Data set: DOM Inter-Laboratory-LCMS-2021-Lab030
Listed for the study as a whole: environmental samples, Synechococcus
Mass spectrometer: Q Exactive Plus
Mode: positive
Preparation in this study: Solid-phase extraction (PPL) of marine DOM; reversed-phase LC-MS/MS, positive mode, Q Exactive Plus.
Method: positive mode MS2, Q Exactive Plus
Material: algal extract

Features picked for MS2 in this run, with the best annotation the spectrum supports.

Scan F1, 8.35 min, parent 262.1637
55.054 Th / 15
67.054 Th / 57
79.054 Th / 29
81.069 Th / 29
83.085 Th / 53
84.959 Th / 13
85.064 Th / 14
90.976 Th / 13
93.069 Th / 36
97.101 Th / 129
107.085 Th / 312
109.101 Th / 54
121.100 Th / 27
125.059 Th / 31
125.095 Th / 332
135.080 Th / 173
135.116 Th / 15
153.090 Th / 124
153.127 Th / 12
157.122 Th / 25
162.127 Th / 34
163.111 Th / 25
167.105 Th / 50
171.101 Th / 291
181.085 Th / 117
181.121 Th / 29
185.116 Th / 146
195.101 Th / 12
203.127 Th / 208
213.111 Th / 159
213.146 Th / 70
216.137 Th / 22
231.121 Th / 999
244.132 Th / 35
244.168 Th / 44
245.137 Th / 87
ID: Likely formula C12H20O5 ([M+NH4]+, ion C12H24NO5+). Estimated probability 0.98.
Possible structures for C12H20O5 [M+NH4]+ (probability): COC(=O)CCCCCCCC(=O)C(=O)OC (in silico), p=0.10; not listed, p=0.90
Peak formulas, by exact mass: 67.054 C5H7+; 83.085 C6H11+; 97.101 C7H13+; 107.085 C8H11+; 109.101 C8H13+; 125.095 C8H13O+; 135.080 C9H11O+; 153.090 C9H13O2+; 167.105 C10H15O2+ (loss of C2H9NO3); 171.101 C9H15O3+ (loss of C3H9NO2); 181.085 C10H13O3+ (loss of C2H11NO2); 185.116 C10H17O3+ (loss of C2H7NO2); 203.127 C10H19O4+ (loss of C2H5NO); 213.111 C11H17O4+ (loss of CH7NO); 231.121 C11H19O5+ (loss of CH5N); 245.137 C12H21O5+ (loss of NH3)

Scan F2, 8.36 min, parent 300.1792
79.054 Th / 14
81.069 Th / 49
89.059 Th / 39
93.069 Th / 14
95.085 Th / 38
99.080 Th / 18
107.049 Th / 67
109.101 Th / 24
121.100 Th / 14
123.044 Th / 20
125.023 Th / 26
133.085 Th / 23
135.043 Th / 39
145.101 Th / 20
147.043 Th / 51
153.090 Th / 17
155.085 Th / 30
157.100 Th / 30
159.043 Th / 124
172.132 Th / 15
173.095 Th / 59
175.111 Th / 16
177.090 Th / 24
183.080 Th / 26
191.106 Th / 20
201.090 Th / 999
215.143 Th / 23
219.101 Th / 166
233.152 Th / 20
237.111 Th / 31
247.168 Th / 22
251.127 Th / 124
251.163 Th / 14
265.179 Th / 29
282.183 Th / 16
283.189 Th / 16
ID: Likely formula C15H22O5 ([M+NH4]+, ion C15H26NO5+). Estimated probability 0.99.
Peak formulas, by exact mass: 81.069 C6H9+; 107.049 C7H7O+; 147.043 C9H7O2+; 159.043 C10H7O2+; 173.095 C12H13O+; 201.090 C13H13O2+ (loss of C2H13NO3); 219.101 C13H15O3+ (loss of C2H11NO2); 251.127 C14H19O4+ (loss of CH7NO)

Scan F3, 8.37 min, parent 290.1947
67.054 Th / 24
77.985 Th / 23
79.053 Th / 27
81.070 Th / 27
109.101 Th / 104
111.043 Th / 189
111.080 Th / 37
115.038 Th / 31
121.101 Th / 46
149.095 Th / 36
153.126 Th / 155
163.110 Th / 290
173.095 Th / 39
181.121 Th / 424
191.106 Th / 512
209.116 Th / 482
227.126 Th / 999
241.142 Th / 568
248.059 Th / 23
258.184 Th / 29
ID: Likely formula C14H24O5 ([M+NH4]+, ion C14H28NO5+). Estimated probability 0.99.
Peak formulas, by exact mass: 109.101 C8H13+; 111.043 C6H7O2+; 121.101 C9H13+; 153.126 C10H17O+; 163.110 C11H15O+; 181.121 C11H17O2+; 191.106 C12H15O2+ (loss of C2H13NO3); 209.116 C12H17O3+ (loss of C2H11NO2); 227.126 C12H19O4+ (loss of C2H9NO); 241.142 C13H21O4+ (loss of CH7NO)

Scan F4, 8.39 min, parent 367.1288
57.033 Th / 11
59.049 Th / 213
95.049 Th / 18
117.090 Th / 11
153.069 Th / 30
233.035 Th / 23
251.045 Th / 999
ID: Likely formula C18H23O6P ([M+H]+, ion C18H24O6P+). Class: Organic phosphoric acids and derivatives. Estimated probability 0.98.
Peak formulas, by exact mass: 59.049 C3H7O+; 251.045 C12H12O4P+

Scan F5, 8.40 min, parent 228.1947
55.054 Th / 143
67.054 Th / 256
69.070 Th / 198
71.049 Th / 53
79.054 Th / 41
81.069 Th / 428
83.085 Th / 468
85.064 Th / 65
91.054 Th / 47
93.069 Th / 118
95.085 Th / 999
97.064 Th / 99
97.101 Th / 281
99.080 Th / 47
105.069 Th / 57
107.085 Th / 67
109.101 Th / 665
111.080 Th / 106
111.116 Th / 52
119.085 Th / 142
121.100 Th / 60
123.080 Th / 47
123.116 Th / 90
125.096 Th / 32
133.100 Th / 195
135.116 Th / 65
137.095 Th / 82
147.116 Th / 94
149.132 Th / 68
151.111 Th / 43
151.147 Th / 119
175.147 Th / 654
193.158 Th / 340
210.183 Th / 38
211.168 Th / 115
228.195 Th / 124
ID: Composition C13H26NO2+; not identified further. Class: Fatty Acyls. Estimated probability 1.00.
Peak formulas, by exact mass: 55.054 C4H7+; 67.054 C5H7+; 69.070 C5H9+; 71.049 C4H7O+; 79.054 C6H7+; 81.069 C6H9+; 83.085 C6H11+; 85.064 C5H9O+; 91.054 C7H7+; 93.069 C7H9+; 95.085 C7H11+; 97.064 C6H9O+; 97.101 C7H13+; 99.080 C6H11O+; 105.069 C8H9+; 107.085 C8H11+; 109.101 C8H13+; 111.080 C7H11O+; 111.116 C8H15+; 119.085 C9H11+; 121.100 C9H13+; 123.080 C8H11O+; 123.116 C9H15+; 133.100 C10H13+ (loss of C3H13NO2); 135.116 C10H15+ (loss of C3H11NO2); 147.116 C11H15+ (loss of C2H11NO2); 149.132 C11H17+ (loss of C2H9NO2); 151.111 C10H15O+ (loss of C3H11NO); 151.147 C11H19+ (loss of C2H7NO2); 175.147 C13H19+ (loss of 2 H2O + NH3); 193.158 C13H21O+ (loss of H2O + NH3); 211.168 C13H23O2+ (loss of NH3); 228.195 C13H26NO2+ (precursor)

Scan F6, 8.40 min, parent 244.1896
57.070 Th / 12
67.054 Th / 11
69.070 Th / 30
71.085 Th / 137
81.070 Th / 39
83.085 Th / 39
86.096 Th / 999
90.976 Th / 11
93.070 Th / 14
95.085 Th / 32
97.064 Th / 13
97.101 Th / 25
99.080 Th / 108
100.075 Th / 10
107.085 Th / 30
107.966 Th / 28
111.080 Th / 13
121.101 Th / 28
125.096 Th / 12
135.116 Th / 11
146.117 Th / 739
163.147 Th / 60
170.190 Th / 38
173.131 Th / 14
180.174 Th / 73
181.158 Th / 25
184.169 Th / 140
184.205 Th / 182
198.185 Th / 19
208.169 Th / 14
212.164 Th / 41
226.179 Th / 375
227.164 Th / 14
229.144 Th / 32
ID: Likely formula C13H25NO3 ([M+H]+, ion C13H26NO3+). Class: Carboxylic acids and derivatives. Estimated probability 1.00.
Peak formulas, by exact mass: 71.085 C5H11+; 86.096 C5H12N+; 99.080 C6H11O+; 146.117 C7H16NO2+ (loss of C6H10O); 163.147 C12H19+ (loss of CH7NO3); 180.174 C12H22N+ (loss of CH2O2 + H2O); 184.169 C11H22NO+ (loss of C2H4O2); 212.164 C12H22NO2+ (loss of CH4O); 226.179 C13H24NO2+ (loss of H2O)

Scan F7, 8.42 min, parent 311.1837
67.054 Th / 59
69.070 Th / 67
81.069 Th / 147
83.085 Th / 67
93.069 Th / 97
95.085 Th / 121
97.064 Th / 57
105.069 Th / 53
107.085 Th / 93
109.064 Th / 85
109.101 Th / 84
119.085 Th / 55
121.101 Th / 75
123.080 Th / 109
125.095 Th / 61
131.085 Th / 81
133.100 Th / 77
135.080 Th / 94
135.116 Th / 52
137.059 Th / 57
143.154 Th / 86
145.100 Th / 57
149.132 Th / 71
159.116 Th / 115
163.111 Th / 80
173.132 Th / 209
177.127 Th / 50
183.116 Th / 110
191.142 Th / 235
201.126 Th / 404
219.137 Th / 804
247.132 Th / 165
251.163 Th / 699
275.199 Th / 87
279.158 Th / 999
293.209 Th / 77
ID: Likely formula C17H26O5 ([M+H]+, ion C17H27O5+). Estimated probability 0.96.
Peak formulas, by exact mass: 67.054 C5H7+; 69.070 C5H9+; 81.069 C6H9+; 83.085 C6H11+; 93.069 C7H9+; 95.085 C7H11+; 97.064 C6H9O+; 105.069 C8H9+; 107.085 C8H11+; 109.064 C7H9O+; 109.101 C8H13+; 119.085 C9H11+; 121.101 C9H13+; 123.080 C8H11O+; 125.095 C8H13O+; 131.085 C10H11+; 133.100 C10H13+; 135.080 C9H11O+; 135.116 C10H15+; 137.059 C8H9O2+; 145.100 C11H13+; 149.132 C11H17+; 159.116 C12H15+; 163.111 C11H15O+; 173.132 C13H17+; 177.127 C12H17O+; 183.116 C14H15+; 191.142 C13H19O+; 201.126 C14H17O+; 219.137 C14H19O2+ (loss of C3H8O3); 247.132 C15H19O3+ (loss of C2H8O2); 251.163 C15H23O3+ (loss of C2H4O2); 279.158 C16H23O4+ (loss of CH4O)

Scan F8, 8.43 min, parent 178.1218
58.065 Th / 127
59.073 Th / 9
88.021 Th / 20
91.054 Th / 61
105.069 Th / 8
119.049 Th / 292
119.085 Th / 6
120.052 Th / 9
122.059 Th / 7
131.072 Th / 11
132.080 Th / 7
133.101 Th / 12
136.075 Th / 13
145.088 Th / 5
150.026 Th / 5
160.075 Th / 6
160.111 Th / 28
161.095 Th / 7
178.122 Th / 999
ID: Composition C11H16NO+; not identified further. Estimated probability 1.00.
Possible structures for C11H16NO [M]+ (probability): (3-formylphenyl)methyl-trimethylazanium, C[N+](C)(C)Cc1cccc(C=O)c1, p=0.18; (2-formylphenyl)methyl-trimethylazanium, C[N+](C)(C)Cc1ccccc1C=O, p=0.18; trimethyl(phenacyl)azanium, C[N+](C)(C)CC(=O)c1ccccc1, p=0.16; (4-formylphenyl)methyl-trimethylazanium, C[N+](C)(C)Cc1ccc(C=O)cc1, p=0.04; not listed, p=0.44
Peak formulas, by exact mass: 58.065 C3H8N+; 91.054 C7H7+ (loss of C4H9NO); 119.049 C8H7O+ (loss of C3H9N); 133.101 C10H13+ (loss of CH3NO); 136.075 C8H10NO+ (loss of C3H6); 160.111 C11H14N+ (loss of H2O); 178.122 C11H16NO+ (precursor)

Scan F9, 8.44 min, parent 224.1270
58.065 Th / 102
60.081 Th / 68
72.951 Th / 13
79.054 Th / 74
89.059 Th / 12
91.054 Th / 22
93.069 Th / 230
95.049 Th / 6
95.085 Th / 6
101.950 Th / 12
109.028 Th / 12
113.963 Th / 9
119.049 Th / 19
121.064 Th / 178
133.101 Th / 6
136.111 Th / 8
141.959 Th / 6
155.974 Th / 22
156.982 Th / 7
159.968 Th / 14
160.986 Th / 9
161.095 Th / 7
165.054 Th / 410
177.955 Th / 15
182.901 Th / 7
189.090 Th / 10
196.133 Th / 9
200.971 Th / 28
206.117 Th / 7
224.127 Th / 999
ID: Composition C12H18NO3+; not identified further. Estimated probability 1.00.
Peak formulas, by exact mass: 58.065 C3H8N+; 60.081 C3H10N+; 79.054 C6H7+; 91.054 C7H7+; 93.069 C7H9+; 119.049 C8H7O+; 121.064 C8H9O+; 165.054 C9H9O3+ (loss of C3H9N); 224.127 C12H18NO3+ (precursor)

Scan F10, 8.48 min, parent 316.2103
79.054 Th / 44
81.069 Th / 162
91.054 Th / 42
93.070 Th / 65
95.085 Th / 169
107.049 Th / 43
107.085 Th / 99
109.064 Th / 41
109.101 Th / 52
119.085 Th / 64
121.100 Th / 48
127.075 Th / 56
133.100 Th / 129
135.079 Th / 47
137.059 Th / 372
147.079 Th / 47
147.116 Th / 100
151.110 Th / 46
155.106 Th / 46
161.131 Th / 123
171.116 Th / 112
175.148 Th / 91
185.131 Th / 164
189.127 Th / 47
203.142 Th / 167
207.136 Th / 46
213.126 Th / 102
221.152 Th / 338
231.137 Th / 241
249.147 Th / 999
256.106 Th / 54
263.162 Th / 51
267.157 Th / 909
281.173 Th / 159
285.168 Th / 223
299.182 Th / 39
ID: Composition C16H30NO5+; not identified further. Estimated probability 1.00.
Peak formulas, by exact mass: 79.054 C6H7+; 81.069 C6H9+; 91.054 C7H7+; 93.070 C7H9+; 95.085 C7H11+; 107.049 C7H7O+; 107.085 C8H11+; 109.064 C7H9O+; 109.101 C8H13+; 119.085 C9H11+; 121.100 C9H13+; 127.075 C7H11O2+; 133.100 C10H13+; 135.079 C9H11O+; 137.059 C8H9O2+; 147.079 C10H11O+; 147.116 C11H15+; 151.110 C10H15O+; 155.106 C9H15O2+; 161.131 C12H17+; 171.116 C13H15+; 175.148 C13H19+; 185.131 C14H17+; 189.127 C13H17O+; 203.142 C14H19O+; 207.136 C13H19O2+; 213.126 C15H17O+; 221.152 C14H21O2+ (loss of C2H9NO3); 231.137 C15H19O2+ (loss of CH11NO3); 249.147 C15H21O3+ (loss of CH9NO2); 263.162 C16H23O3+ (loss of 2 H2O + NH3); 267.157 C15H23O4+ (loss of CH7NO); 281.173 C16H25O4+ (loss of H2O + NH3); 285.168 C15H25O5+ (loss of CH5N)

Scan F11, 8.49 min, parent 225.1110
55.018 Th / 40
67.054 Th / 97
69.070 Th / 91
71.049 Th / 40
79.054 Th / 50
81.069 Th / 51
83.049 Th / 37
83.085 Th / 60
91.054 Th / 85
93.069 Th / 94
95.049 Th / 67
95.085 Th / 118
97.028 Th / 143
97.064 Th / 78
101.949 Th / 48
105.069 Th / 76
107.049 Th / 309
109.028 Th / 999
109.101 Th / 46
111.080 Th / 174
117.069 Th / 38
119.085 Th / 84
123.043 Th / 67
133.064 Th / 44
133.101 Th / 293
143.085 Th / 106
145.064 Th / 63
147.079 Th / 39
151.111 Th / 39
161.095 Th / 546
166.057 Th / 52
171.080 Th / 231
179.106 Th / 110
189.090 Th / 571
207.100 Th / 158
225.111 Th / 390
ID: Composition C12H17O4+; not identified further. Estimated probability 1.00.
Peak formulas, by exact mass: 67.054 C5H7+; 69.070 C5H9+; 71.049 C4H7O+; 79.054 C6H7+; 81.069 C6H9+; 83.085 C6H11+; 91.054 C7H7+; 93.069 C7H9+; 95.049 C6H7O+; 95.085 C7H11+; 97.028 C5H5O2+; 97.064 C6H9O+; 105.069 C8H9+; 107.049 C7H7O+; 109.028 C6H5O2+; 109.101 C8H13+; 111.080 C7H11O+; 119.085 C9H11+; 123.043 C7H7O2+; 133.064 C9H9O+ (loss of C3H8O3); 133.101 C10H13+ (loss of C2H4O4); 143.085 C11H11+ (loss of CH6O4); 145.064 C10H9O+ (loss of C2H8O3); 161.095 C11H13O+ (loss of CH2O2 + H2O); 171.080 C12H11O+ (loss of 3 H2O); 179.106 C11H15O2+ (loss of CH2O2); 189.090 C12H13O2+ (loss of 2 H2O); 207.100 C12H15O3+ (loss of H2O); 225.111 C12H17O4+ (precursor)

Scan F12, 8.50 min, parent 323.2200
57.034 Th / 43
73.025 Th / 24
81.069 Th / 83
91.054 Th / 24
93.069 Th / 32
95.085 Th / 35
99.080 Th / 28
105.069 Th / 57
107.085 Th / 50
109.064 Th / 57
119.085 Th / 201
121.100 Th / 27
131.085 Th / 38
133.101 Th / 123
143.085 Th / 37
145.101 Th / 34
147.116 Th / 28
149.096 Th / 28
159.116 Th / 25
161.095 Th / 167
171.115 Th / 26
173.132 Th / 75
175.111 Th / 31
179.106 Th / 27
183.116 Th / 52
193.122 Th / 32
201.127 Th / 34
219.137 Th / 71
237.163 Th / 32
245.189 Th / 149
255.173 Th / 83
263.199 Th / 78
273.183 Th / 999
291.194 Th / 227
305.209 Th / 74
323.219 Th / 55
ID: Composition C19H31O4+; not identified further. Estimated probability 0.99.
Peak formulas, by exact mass: 57.034 C3H5O+; 81.069 C6H9+; 105.069 C8H9+; 107.085 C8H11+; 109.064 C7H9O+; 119.085 C9H11+; 133.101 C10H13+; 161.095 C11H13O+; 173.132 C13H17+; 219.137 C14H19O2+; 245.189 C17H25O+ (loss of C2H6O3); 255.173 C18H23O+ (loss of CH8O3); 263.199 C17H27O2+ (loss of C2H4O2); 273.183 C18H25O2+ (loss of CH6O2); 291.194 C18H27O3+ (loss of CH4O); 305.209 C19H29O3+ (loss of H2O); 323.219 C19H31O4+ (precursor)
